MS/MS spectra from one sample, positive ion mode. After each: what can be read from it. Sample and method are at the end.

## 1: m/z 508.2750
69.0342	30	C4H5O+
69.0706	27	C5H9+
79.0548	27	C6H7+
81.0704	41	C6H9+
85.0289	100	C4H5O2+
91.0546	20	C7H7+
93.0702	83	C7H9+
97.0288	28	C5H5O2+
105.0338	43	C7H5O+
107.0858	80	C8H11+
121.1012	35	C9H13+
127.0389	27	C6H7O3+
145.0494	28	C6H9O4+
149.1323	57	C11H17+
-> Ion C23H42NO11+, likely [M+NH4]+ of C23H38O11; structure open. Energy setting: 27.5.

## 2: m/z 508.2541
81.0340	13	C5H5O+
81.0704	9	C6H9+
85.0289	31	C4H5O2+
105.0338	92	C7H5O+
105.0701	18	C8H9+
119.0855	23	C9H11+
123.0440	9	C7H7O2+
123.1169	20	C9H15+
133.0647	10	C9H9O+
145.1010	24	C11H13+
147.1167	35	C11H15+
189.1271	100	C13H17O+
207.1377	12	C13H19O2+
267.0858	14	C13H15O6+
-> Ion C26H38NO9+, likely [M+NH4]+ of C26H34O9; structure open. Energy setting: 27.5.

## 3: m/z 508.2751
81.0340	15	C5H5O+
81.0704	12	C6H9+
93.0702	16	C7H9+
105.0337	15	C7H5O+
105.0701	12	C8H9+
107.0858	19	C8H11+
117.0335	24	C8H5O+
121.1012	11	C9H13+
145.0283	72	C9H5O2+
145.1011	13	C11H13+
163.1114	23	C11H15O+
169.0856	24	C9H13O3+
177.0543	100	C10H9O3+
227.1272	21	C12H19O4+
-> Ion C23H42NO11+, likely [M+NH4]+ of C23H38O11; structure open. Energy setting: 27.5.

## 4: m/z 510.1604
69.0341	21	C4H5O+
79.0547	9	C6H7+
81.0340	25	C5H5O+
85.0289	46	C4H5O2+
87.0081	21	C3H3O3+
91.0546	100	C7H7+
97.0286	36	C5H5O2+
99.0443	10	C5H7O2+
105.0186	13	C3H5O4+
105.0337	28	C7H5O+
109.0286	17	C6H5O2+
127.0389	29	C6H7O3+
145.0493	15	C6H9O4+
159.0285	12	C6H7O5+
-> Ion C23H28NO12+, likely [M+NH4]+ of C23H24O12; structure open. Energy setting: 27.5.

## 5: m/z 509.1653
69.0342	12	C4H5O+
81.0340	24	C5H5O+
85.0289	18	C4H5O2+
95.0495	12	C6H7O+
97.0288	12	C5H5O2+
105.0337	100	C7H5O+
140.0466	29	C7H8O3+•
145.0283	36	C9H5O2+
155.0701	26	C8H11O3+
177.0543	50	C10H9O3+
178.0576	14
181.0492	21	C9H9O4+
243.0860	31	C11H15O6+
249.0756	11	C13H13O5+
-> Ion formula probably C24H29O12+. Energy setting: 27.5.

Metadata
Organism listed for the study: Prunus persica
Instrument: Q Exactive
Project: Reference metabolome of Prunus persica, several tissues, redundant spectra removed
